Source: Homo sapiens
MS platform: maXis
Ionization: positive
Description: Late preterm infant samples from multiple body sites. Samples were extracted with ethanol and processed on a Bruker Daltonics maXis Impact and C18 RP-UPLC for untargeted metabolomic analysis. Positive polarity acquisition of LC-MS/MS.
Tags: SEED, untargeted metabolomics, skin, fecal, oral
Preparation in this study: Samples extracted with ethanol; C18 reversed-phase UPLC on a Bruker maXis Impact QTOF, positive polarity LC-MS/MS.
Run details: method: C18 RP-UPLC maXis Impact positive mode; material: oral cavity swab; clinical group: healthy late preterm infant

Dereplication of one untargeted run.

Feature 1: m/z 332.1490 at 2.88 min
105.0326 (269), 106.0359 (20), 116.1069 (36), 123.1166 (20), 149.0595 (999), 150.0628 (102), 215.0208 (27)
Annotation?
Best structure, with high confidence: Diethylene glycol dibenzoate, O=C(OCCOCCOC(=O)c1ccccc1)c1ccccc1 (C18H18O5, [M+NH4]+). Class: Benzene and substituted derivatives.
Ranked candidates for C18H18O5 [M+NH4]+: Diethylene glycol dibenzoate, O=C(OCCOCCOC(=O)c1ccccc1)c1ccccc1: 0.97; other: 0.03
Peaks: 105.0326 = C7H5O+ benzoyl; 149.0595 = C9H9O2+ (piece *CCOC(=O)c1ccccc1)

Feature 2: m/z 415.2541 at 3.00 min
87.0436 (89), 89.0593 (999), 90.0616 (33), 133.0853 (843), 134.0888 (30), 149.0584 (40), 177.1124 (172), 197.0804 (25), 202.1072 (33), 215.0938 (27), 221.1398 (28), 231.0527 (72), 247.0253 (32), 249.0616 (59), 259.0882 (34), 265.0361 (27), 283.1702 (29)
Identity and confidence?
[M+H]+ of C18H38O10. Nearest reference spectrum Nonaethylene glycol, OCCOCCOCCOCCOCCOCCOCCOCCOCCO; the fit is partial, so an isomer is as likely. Class: Organic oxygen compounds / Organooxygen compounds.
Peaks: 87.0436 = C4H7O2+; 89.0593 = C4H9O2+; 133.0853 = C6H13O3+; 177.1124 = C8H17O4+

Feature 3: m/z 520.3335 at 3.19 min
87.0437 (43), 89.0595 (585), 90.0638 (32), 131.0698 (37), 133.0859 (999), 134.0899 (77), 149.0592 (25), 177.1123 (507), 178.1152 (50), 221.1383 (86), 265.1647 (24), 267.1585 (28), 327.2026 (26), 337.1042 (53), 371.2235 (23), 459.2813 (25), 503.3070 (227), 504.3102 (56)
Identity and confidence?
Best structure, with high confidence: undecaethylene glycol, OCCOCCOCCOCCOCCOCCOCCOCCOCCOCCOCCO (C22H46O12, [M+NH4]+). Class: Organooxygen compounds.
Ranked candidates for C22H46O12 [M+NH4]+: undecaethylene glycol, OCCOCCOCCOCCOCCOCCOCCOCCOCCOCCOCCO: 0.94; other: 0.06
Peaks: 87.0437 = C4H7O2+; 89.0595 = C4H9O2+ (piece *CCOCCO); 133.0859 = C6H13O3+ (piece *CCOCCOCCO); 177.1123 = C8H17O4+ (piece *CCOCCOCCOCCO); 221.1383 = C10H21O5+ (piece *CCOCCOCCOCCOCCO); 503.3070 = C22H47O12+ (NH3 lost)

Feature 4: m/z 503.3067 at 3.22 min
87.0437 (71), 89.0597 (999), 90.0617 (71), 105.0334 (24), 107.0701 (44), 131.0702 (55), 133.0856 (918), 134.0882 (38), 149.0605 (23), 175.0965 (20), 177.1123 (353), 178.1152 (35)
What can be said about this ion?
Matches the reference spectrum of undecaethylene glycol. Formula C22H46O12, ion [M+H]+, structure OCCOCCOCCOCCOCCOCCOCCOCCOCCOCCOCCO. Isomers are not excluded. Class: Organooxygen compounds. May be an in-source fragment of 3.
Peaks: 87.0437 = C4H7O2+; 89.0597 = C4H9O2+ (piece *CCOCCO); 107.0701 = C4H11O3+ (piece *OCCOCCO); 131.0702 = C6H11O3+; 133.0856 = C6H13O3+ (piece *CCOCCOCCO); 175.0965 = C8H15O4+; 177.1123 = C8H17O4+ (piece *CCOCCOCCOCCO)

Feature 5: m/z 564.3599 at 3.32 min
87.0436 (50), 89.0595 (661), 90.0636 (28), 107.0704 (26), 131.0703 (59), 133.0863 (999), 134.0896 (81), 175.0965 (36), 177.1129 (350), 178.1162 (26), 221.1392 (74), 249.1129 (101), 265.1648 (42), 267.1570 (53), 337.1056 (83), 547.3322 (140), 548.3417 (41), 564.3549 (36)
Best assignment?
C24H50O13, [M+NH4]+: dodecaethylene glycol or an isomer (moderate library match). OCCOCCOCCOCCOCCOCCOCCOCCOCCOCCOCCOCCO. Belongs to Organooxygen compounds.
Peaks: 87.0436 = C4H7O2+; 89.0595 = C4H9O2+; 131.0703 = C6H11O3+; 133.0863 = C6H13O3+; 175.0965 = C8H15O4+; 177.1129 = C8H17O4+; 221.1392 = C10H21O5+; 265.1648 = C12H25O6+; 547.3322 = C24H51O13+ (NH3 lost); 564.3549 = precursor

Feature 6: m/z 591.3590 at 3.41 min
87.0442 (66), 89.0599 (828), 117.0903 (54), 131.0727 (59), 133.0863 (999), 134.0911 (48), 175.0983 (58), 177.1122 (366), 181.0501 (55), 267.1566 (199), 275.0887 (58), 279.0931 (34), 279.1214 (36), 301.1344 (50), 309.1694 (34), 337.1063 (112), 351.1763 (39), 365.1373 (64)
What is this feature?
C26H54O14, [M+H]+: HO-PEG13-OH or an isomer (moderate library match). OCCOCCOCCOCCOCCOCCOCCOCCOCCOCCOCCOCCOCCO.
Peaks: 87.0442 = C4H7O2+; 89.0599 = C4H9O2+; 117.0903 = C6H13O2+; 133.0863 = C6H13O3+; 177.1122 = C8H17O4+

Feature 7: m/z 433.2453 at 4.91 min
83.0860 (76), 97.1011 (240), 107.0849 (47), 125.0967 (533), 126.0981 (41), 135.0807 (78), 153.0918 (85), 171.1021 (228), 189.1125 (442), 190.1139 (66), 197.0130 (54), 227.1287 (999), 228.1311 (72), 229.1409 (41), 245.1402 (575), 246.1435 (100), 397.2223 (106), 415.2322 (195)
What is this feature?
Tentative composition C21H37O9+.
Peaks: 83.0860 = C6H11+; 97.1011 = C7H13+; 107.0849 = C8H11+; 125.0967 = C8H13O+; 135.0807 = C9H11O+; 153.0918 = C9H13O2+; 171.1021 = C9H15O3+; 189.1125 = C9H17O4+; 227.1287 = C12H19O4+; 397.2223 = C21H33O7+ (2 H2O lost); 415.2322 = C21H35O8+ (H2O lost)

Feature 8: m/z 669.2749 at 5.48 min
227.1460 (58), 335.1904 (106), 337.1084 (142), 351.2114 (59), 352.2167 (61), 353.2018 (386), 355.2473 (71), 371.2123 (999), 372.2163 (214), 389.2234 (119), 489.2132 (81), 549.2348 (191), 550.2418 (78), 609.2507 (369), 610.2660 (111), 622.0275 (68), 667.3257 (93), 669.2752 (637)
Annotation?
Formula C36H39F3N2O7 ([M+H]+), rings plus double bonds: 17. No structure assigned.
Peaks: 227.1460 = C10H21F2O3+; 609.2507 = C34H37F2NO7+•; 610.2660 = C34H37F3N2O5+•; 669.2752 = precursor

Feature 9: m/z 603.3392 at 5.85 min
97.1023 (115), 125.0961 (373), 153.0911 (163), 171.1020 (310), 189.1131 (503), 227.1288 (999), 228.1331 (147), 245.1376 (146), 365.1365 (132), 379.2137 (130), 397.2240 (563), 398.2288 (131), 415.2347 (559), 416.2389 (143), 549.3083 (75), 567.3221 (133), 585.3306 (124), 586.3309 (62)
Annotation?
Tentative composition C30H51O12+.
Peaks: 125.0961 = C8H13O+; 153.0911 = C9H13O2+; 171.1020 = C9H15O3+; 189.1131 = C9H17O4+; 227.1288 = C12H19O4+; 245.1376 = C12H21O5+; 379.2137 = C21H31O6+; 397.2240 = C21H33O7+; 415.2347 = C21H35O8+ (C9H16O4 lost); 549.3083 = C30H45O9+ (3 H2O lost)

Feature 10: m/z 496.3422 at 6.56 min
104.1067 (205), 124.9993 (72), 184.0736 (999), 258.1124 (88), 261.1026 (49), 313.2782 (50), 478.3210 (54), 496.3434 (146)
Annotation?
LPC 16:0, C24H50NO7P, [M+H]+; lysophosphatidylcholine by its class-specific fragments.
Peaks: 104.1067 = C5H14NO+; 124.9993 = C2H6O4P+; 184.0736 = C5H15NO4P+; 496.3434 = precursor

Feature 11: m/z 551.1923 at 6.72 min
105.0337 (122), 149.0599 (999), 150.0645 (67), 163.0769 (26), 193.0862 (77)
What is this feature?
Ion formula C30H31O10+; adduct and structure open. Class: Benzene and substituted derivatives.
Peaks: 105.0337 = C7H5O+; 149.0599 = C9H9O2+; 193.0862 = C11H13O3+

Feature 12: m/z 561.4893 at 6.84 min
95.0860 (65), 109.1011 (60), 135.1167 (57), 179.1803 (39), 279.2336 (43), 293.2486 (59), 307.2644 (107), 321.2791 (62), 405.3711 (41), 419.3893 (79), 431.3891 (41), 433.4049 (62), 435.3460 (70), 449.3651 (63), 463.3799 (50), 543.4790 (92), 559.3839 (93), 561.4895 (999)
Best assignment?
Ion formula C36H65O4+; adduct and structure open. Class: Fatty Acyls.
Peaks: 95.0860 = C7H11+; 109.1011 = C8H13+; 135.1167 = C10H15+; 179.1803 = C13H23+; 293.2486 = C19H33O2+; 307.2644 = C20H35O2+; 321.2791 = C21H37O2+; 405.3711 = C27H49O2+ (C9H16O2 lost); 419.3893 = C28H51O2+ (C8H14O2 lost); 431.3891 = C29H51O2+ (C7H14O2 lost); 433.4049 = C29H53O2+ (C7H12O2 lost); 435.3460 = C27H47O4+ (C9H18 lost); 449.3651 = C28H49O4+ (C8H16 lost); 463.3799 = C29H51O4+ (C7H14 lost); 543.4790 = C36H63O3+ (H2O lost); 561.4895 = precursor

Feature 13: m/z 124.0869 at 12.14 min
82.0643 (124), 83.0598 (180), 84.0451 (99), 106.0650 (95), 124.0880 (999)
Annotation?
Ion formula C6H10N3+; adduct and structure open.
Peaks: 82.0643 = C5H8N+ (CH2N2 lost); 83.0598 = C4H7N2+ (C2H3N lost); 124.0880 = precursor
